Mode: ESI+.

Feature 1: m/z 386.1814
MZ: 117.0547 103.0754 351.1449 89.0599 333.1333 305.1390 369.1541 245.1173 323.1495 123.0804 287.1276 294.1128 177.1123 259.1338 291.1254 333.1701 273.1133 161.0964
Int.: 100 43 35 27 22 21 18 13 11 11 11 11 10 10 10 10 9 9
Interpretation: C18H28NO8+; most likely C18H24O8 as [M+NH4]+. No structure assigned. Estimated probability 0.91. tR 290 s.
Fragment ions: 369.1541 = C18H25O8+ (loss of NH3) | 351.1449 = C18H23O7+ (loss of H2O + NH3) | 333.1333 = C18H21O6+ (loss of 2 H2O + NH3) | 323.1495 = C17H23O6+ (loss of CH5NO2) | 305.1390 = C17H21O5+ (loss of CH7NO3) | 287.1276 = C17H19O4+ (loss of CH9NO4) | 273.1133 = C16H17O4+ | 259.1338 = C16H19O3+ | 245.1173 = C15H17O3+ | 177.1123 = C8H17O4+ | 161.0964 = C11H13O+ | 123.0804 = C8H11O+ | 117.0547 = C5H9O3+ | 103.0754 = C5H11O2+ | 89.0599 = C4H9O2+

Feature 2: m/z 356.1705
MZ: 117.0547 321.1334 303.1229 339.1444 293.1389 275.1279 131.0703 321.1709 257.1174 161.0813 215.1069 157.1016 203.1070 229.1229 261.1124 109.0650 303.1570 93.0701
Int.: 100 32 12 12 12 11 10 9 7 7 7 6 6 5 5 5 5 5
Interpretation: The ion is C17H26NO7+. Estimated probability 1.00. tR 294 s.
Fragment ions: 339.1444 = C17H23O7+ (loss of NH3) | 321.1334 = C17H21O6+ (loss of H2O + NH3) | 303.1229 = C17H19O5+ (loss of 2 H2O + NH3) | 293.1389 = C16H21O5+ (loss of CH5NO2) | 275.1279 = C16H19O4+ (loss of CH7NO3) | 261.1124 = C15H17O4+ (loss of C2H9NO3) | 257.1174 = C16H17O3+ (loss of CH9NO4) | 229.1229 = C15H17O2+ | 215.1069 = C14H15O2+ | 203.1070 = C13H15O2+ | 161.0813 = C7H13O4+ | 157.1016 = C12H13+ | 131.0703 = C6H11O3+ | 117.0547 = C5H9O3+ | 109.0650 = C7H9O+ | 93.0701 = C7H9+

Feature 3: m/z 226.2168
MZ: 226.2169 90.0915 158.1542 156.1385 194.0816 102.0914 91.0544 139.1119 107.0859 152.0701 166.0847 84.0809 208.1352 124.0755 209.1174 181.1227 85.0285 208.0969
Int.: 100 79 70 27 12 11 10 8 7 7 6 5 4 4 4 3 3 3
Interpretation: The ion is C14H28NO+. Estimated probability 0.93. tR 297 s.
Fragment ions: 226.2169 = precursor | 158.1542 = C9H20NO+ (loss of C5H8) | 156.1385 = C9H18NO+ (loss of C5H10) | 139.1119 = C9H15O+ (loss of C5H13N) | 107.0859 = C8H11+ | 102.0914 = C5H12NO+ | 91.0544 = C7H7+ | 90.0915 = C4H12NO+ | 84.0809 = C5H10N+

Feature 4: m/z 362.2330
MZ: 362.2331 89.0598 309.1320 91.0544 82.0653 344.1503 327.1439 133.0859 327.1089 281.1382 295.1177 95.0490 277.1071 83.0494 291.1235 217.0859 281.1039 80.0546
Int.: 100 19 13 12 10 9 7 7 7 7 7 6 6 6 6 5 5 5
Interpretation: The ion is C21H32NO4+. Estimated probability 0.95. tR 299 s.
Fragment ions: 362.2331 = precursor | 217.0859 = C13H13O3+ | 95.0490 = C6H7O+ | 91.0544 = C7H7+ | 83.0494 = C5H7O+ | 82.0653 = C5H8N+

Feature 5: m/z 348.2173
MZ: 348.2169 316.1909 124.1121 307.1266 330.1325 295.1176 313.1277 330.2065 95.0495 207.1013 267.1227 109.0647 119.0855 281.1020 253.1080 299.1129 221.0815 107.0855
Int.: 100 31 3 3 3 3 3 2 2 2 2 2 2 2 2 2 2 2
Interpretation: The ion is C20H30NO4+. Estimated probability 0.98. tR 300 s.
Fragment ions: 348.2169 = precursor | 330.2065 = C20H28NO3+ (loss of H2O) | 316.1909 = C19H26NO3+ (loss of CH4O) | 221.0815 = C12H13O4+ | 207.1013 = C12H15O3+ | 124.1121 = C8H14N+ | 119.0855 = C9H11+ | 109.0647 = C7H9O+ | 107.0855 = C8H11+ | 95.0495 = C6H7O+

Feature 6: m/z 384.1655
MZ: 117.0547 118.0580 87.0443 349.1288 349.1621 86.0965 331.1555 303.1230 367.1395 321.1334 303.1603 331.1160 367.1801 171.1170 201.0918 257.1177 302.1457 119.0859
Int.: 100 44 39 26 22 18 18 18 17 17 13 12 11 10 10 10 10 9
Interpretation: C18H26NO8+; most likely C18H22O8 as [M+NH4]+. No structure assigned. Estimated probability 0.99. tR 302 s.
Chance of each structure for C18H22O8 [M+NH4]+: CC(O)C1OC(=O)CC2=C1C(O)C1OC(=O)C3(C)C(O)C4OC4C2(C)C13, p=15% | not listed, p=85%
Fragment ions: 367.1395 = C18H23O8+ (loss of NH3) | 349.1288 = C18H21O7+ (loss of H2O + NH3) | 321.1334 = C17H21O6+ (loss of CH5NO2) | 303.1230 = C17H19O5+ (loss of CH7NO3) | 257.1177 = C16H17O3+ | 201.0918 = C13H13O2+ | 171.1170 = C13H15+ | 119.0859 = C9H11+ | 117.0547 = C5H9O3+ | 87.0443 = C4H7O2+

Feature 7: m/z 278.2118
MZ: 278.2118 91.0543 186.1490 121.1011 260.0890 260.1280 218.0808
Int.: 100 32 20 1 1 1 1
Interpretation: The ion is C17H28NO2+. Estimated probability 0.99. tR 304 s.
Chance of each structure: C[N+](C)(CCCCCCCC(=O)O)Cc1ccccc1 as [M]+ (in silico), p=11% | 10-(benzylamino)decanoic acid, O=C(O)CCCCCCCCCNCc1ccccc1 as [M+H]+, p=5% | not listed, p=84%
Fragment ions: 278.2118 = precursor | 186.1490 = C10H20NO2+ (loss of C7H8) | 121.1011 = C9H13+ | 91.0543 = C7H7+

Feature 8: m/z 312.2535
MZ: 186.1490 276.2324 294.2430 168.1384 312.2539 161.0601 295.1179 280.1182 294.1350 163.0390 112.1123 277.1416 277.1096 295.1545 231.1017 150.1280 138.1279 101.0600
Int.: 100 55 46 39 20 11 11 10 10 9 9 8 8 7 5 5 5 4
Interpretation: C18H34NO3+; most likely C18H33NO3 as [M+H]+. No structure assigned. Estimated probability 0.75. tR 308 s.
Fragment ions: 312.2539 = precursor | 294.2430 = C18H32NO2+ (loss of H2O) | 276.2324 = C18H30NO+ (loss of 2 H2O) | 186.1490 = C10H20NO2+ | 168.1384 = C10H18NO+ | 150.1280 = C10H16N+ | 138.1279 = C9H16N+ | 112.1123 = C7H14N+ | 101.0600 = C5H9O2+

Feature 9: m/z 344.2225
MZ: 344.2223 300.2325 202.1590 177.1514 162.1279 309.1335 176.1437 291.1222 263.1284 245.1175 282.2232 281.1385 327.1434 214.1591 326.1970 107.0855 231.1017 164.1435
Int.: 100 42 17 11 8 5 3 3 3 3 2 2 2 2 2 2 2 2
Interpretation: The ion is C21H30NO3+. Estimated probability 0.94. tR 310 s.
Fragment ions: 344.2223 = precursor | 300.2325 = C20H30NO+ (loss of CO2) | 245.1175 = C15H17O3+ (loss of C6H13N) | 231.1017 = C14H15O3+ | 214.1591 = C15H20N+ | 202.1590 = C14H20N+ | 177.1514 = C12H19N+• | 176.1437 = C12H18N+ | 164.1435 = C11H18N+ | 162.1279 = C11H16N+ | 107.0855 = C8H11+

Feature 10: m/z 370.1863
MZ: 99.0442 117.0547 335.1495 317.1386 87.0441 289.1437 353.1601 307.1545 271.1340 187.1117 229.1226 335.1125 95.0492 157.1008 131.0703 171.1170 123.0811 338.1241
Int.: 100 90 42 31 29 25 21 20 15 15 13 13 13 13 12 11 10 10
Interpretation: C18H28NO7+; most likely C18H24O7 as [M+NH4]+. No structure assigned. Estimated probability 0.99. tR 311 s.
Chance of each structure for C18H24O7 [M+NH4]+: CC1C(=O)OC2CC34C5CC(C(C)(C)C)C3C(O)OC4(C(=O)O5)C21O, p=8% | C=C(C)C1C2OC(=O)C1C1(O)C3OC3C3(CCC(C)(O)O3)C1(C)C2O, p=6% | not listed, p=86%
Fragment ions: 353.1601 = C18H25O7+ (loss of NH3) | 335.1495 = C18H23O6+ (loss of H2O + NH3) | 317.1386 = C18H21O5+ (loss of 2 H2O + NH3) | 307.1545 = C17H23O5+ (loss of CH5NO2) | 289.1437 = C17H21O4+ (loss of CH7NO3) | 271.1340 = C17H19O3+ (loss of CH9NO4) | 229.1226 = C15H17O2+ | 187.1117 = C13H15O+ | 171.1170 = C13H15+ | 157.1008 = C12H13+ | 131.0703 = C6H11O3+ | 123.0811 = C8H11O+ | 117.0547 = C5H9O3+ | 99.0442 = C5H7O2+ | 95.0492 = C6H7O+ | 87.0441 = C4H7O2+

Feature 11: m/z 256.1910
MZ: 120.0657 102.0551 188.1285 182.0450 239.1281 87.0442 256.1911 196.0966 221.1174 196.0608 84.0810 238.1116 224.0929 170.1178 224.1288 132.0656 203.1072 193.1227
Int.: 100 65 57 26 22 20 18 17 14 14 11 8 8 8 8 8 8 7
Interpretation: The ion is C14H26NO3+. Estimated probability 0.99. tR 312 s.
Fragment ions: 256.1911 = precursor | 193.1227 = C12H17O2+ (loss of C2H9NO) | 188.1285 = C9H18NO3+ (loss of C5H8) | 170.1178 = C9H16NO2+ (loss of C5H10O) | 132.0656 = C5H10NO3+ | 120.0657 = C4H10NO3+ | 102.0551 = C4H8NO2+ | 87.0442 = C4H7O2+ | 84.0810 = C5H10N+

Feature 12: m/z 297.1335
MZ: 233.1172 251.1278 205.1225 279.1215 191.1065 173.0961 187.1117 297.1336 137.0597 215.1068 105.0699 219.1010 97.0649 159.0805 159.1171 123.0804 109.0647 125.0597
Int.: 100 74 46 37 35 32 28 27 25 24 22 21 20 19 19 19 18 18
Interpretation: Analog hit: artemisinin | CC1CCC2C(C)C(=O)OC3OC4(C)CCC1C32OO4 | [M+H-H2O]+ | delta +31.9898 | +O2. That gives C15H21O6+. The link is tentative. tR 320 s.
Fragment ions: 297.1336 = precursor | 251.1278 = C14H19O4+ (loss of CH2O2) | 233.1172 = C14H17O3+ (loss of CH2O2 + H2O) | 219.1010 = C13H15O3+ (loss of C2H6O3) | 215.1068 = C14H15O2+ (loss of CH6O4) | 205.1225 = C13H17O2+ (loss of C2H4O4) | 191.1065 = C12H15O2+ | 187.1117 = C13H15O+ | 173.0961 = C12H13O+ | 159.1171 = C12H15+ | 159.0805 = C11H11O+ | 137.0597 = C8H9O2+ | 125.0597 = C7H9O2+ | 123.0804 = C8H11O+ | 109.0647 = C7H9O+ | 105.0699 = C8H9+ | 97.0649 = C6H9O+

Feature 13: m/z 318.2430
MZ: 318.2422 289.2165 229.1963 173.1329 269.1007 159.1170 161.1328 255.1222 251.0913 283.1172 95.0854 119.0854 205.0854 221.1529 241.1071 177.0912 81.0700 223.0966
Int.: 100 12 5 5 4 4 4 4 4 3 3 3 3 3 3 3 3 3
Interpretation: The ion is C20H32NO2+. Estimated probability 0.99. tR 329 s.
Fragment ions: 318.2422 = precursor | 289.2165 = C19H29O2+ (loss of CH3N) | 229.1963 = C17H25+ (loss of C3H7NO2) | 221.1529 = C14H21O2+ (loss of C6H11N) | 177.0912 = C11H13O2+ | 173.1329 = C13H17+ | 161.1328 = C12H17+ | 159.1170 = C12H15+ | 119.0854 = C9H11+ | 95.0854 = C7H11+ | 81.0700 = C6H9+

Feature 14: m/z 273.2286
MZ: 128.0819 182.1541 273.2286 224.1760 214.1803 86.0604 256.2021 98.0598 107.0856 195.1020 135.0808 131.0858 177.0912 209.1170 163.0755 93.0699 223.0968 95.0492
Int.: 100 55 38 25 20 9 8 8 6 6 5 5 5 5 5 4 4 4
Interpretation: C13H29N4O2+; most likely C13H28N4O2 as [M+H]+. No structure assigned. Estimated probability 0.91. tR 329 s.
Chance of each structure for C13H28N4O2 [M+H]+: 3-carbamimidamido-N-(2-methoxyheptyl)-2-methylpropanamide, CCCCCC(CNC(=O)C(C)CNC(=N)N)OC, p=20% | CCCCCC(CNC(=O)C(C)CNC=NN)OC, p=17% | not listed, p=63%
Fragment ions: 273.2286 = precursor | 256.2021 = C13H26N3O2+ (loss of NH3) | 224.1760 = C12H22N3O+ (loss of CH7NO) | 214.1803 = C12H24NO2+ (loss of CH5N3) | 182.1541 = C11H20NO+ (loss of C2H9N3O) | 135.0808 = C9H11O+ | 131.0858 = C10H11+ | 128.0819 = C5H10N3O+ | 107.0856 = C8H11+ | 98.0598 = C5H8NO+ | 93.0699 = C7H9+ | 86.0604 = C4H8NO+

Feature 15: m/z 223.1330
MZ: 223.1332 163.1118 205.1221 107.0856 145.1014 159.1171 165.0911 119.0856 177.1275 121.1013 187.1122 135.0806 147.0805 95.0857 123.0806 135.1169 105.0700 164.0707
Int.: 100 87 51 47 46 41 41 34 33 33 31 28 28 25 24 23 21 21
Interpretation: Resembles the [M+H]+ spectrum of parthenolide (C=C1C(=O)OC2C1CCC(C)=CCCC1(C)OC21, m/z 249.1485); the precursor differs by -C2H2. Formula C13H18O3, [M+H]+. The link is tentative. tR 336 s.
Fragment ions: 223.1332 = precursor | 205.1221 = C13H17O2+ (loss of H2O) | 187.1122 = C13H15O+ (loss of 2 H2O) | 177.1275 = C12H17O+ (loss of CH2O2) | 165.0911 = C10H13O2+ (loss of C3H6O) | 163.1118 = C11H15O+ (loss of C2H4O2) | 159.1171 = C12H15+ (loss of CH2O2 + H2O) | 147.0805 = C10H11O+ (loss of C3H8O2) | 145.1014 = C11H13+ (loss of C2H6O3) | 135.1169 = C10H15+ (loss of C3H4O3) | 135.0806 = C9H11O+ (loss of C4H8O2) | 123.0806 = C8H11O+ | 121.1013 = C9H13+ | 119.0856 = C9H11+ | 107.0856 = C8H11+ | 105.0700 = C8H9+ | 95.0857 = C7H11+

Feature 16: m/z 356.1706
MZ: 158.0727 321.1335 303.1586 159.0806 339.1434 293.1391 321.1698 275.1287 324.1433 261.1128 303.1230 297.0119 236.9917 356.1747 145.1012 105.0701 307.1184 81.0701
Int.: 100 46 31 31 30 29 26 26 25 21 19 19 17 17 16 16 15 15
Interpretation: C17H26NO7+; most likely C17H22O7 as [M+NH4]+. No structure assigned. Estimated probability 0.95. tR 336 s.
Fragment ions: 356.1747 = precursor | 339.1434 = C17H23O7+ (loss of NH3) | 321.1335 = C17H21O6+ (loss of H2O + NH3) | 307.1184 = C16H19O6+ (loss of CH7NO) | 303.1230 = C17H19O5+ (loss of 2 H2O + NH3) | 293.1391 = C16H21O5+ (loss of CH5NO2) | 275.1287 = C16H19O4+ (loss of CH7NO3) | 261.1128 = C15H17O4+ (loss of C2H9NO3) | 159.0806 = C11H11O+ | 158.0727 = C11H10O+• | 145.1012 = C11H13+ | 105.0701 = C8H9+ | 81.0701 = C6H9+

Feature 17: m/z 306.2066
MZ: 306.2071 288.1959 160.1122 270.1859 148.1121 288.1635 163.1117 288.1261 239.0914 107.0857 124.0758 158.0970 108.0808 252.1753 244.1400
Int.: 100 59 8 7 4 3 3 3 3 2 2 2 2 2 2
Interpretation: C18H28NO3+; most likely C18H27NO3 as [M+H]+. No structure assigned. Estimated probability 0.86. tR 339 s.
Fragment ions: 306.2071 = precursor | 288.1959 = C18H26NO2+ (loss of H2O) | 270.1859 = C18H24NO+ (loss of 2 H2O) | 163.1117 = C11H15O+ | 160.1122 = C11H14N+ | 148.1121 = C10H14N+ | 124.0758 = C7H10NO+ | 107.0857 = C8H11+

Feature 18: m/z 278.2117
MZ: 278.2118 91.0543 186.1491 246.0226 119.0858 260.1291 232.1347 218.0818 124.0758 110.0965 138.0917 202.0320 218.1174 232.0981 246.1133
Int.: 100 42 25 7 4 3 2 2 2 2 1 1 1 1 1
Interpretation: The ion is C17H28NO2+. Estimated probability 0.99. tR 340 s.
Chance of each structure: C[N+](C)(CCCCCCCC(=O)O)Cc1ccccc1 as [M]+ (in silico), p=11% | 10-(benzylamino)decanoic acid, O=C(O)CCCCCCCCCNCc1ccccc1 as [M+H]+, p=5% | not listed, p=84%
Fragment ions: 278.2118 = precursor | 186.1491 = C10H20NO2+ (loss of C7H8) | 119.0858 = C9H11+ | 91.0543 = C7H7+

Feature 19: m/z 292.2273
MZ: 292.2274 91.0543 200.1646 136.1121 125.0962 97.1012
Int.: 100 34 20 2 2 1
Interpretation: C18H30NO2+; most likely C18H30NO2 as [M]+. No structure assigned. Likely class: Benzene and substituted derivatives. Estimated probability 0.90. tR 345 s.
Chance of each structure for C18H30NO2 [M]+: C[N+](C)(CCCCCCCCC(=O)O)Cc1ccccc1 (in silico), p=13% | not listed, p=87%
Fragment ions: 292.2274 = precursor | 200.1646 = C11H22NO2+ (loss of C7H8) | 136.1121 = C9H14N+ | 125.0962 = C8H13O+ | 91.0543 = C7H7+

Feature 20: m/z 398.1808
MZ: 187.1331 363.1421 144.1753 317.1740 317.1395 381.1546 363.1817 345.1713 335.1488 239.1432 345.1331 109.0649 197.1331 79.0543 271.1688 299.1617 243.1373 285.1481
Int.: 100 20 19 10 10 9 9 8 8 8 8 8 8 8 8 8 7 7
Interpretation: C19H28NO8+; most likely C19H24O8 as [M+NH4]+. No structure assigned. Estimated probability 0.94. tR 348 s.
Fragment ions: 381.1546 = C19H25O8+ (loss of NH3) | 345.1331 = C19H21O6+ (loss of 2 H2O + NH3) | 335.1488 = C18H23O6+ (loss of CH5NO2) | 317.1395 = C18H21O5+ (loss of CH7NO3) | 285.1481 = C18H21O3+ | 271.1688 = C18H23O2+ | 243.1373 = C16H19O2+ | 239.1432 = C17H19O+ | 197.1331 = C15H17+ | 187.1331 = C10H19O3+ | 109.0649 = C7H9O+ | 79.0543 = C6H7+

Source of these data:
Source given for the study: environmental samples
Mass spectrometer: Q Exactive
Sample: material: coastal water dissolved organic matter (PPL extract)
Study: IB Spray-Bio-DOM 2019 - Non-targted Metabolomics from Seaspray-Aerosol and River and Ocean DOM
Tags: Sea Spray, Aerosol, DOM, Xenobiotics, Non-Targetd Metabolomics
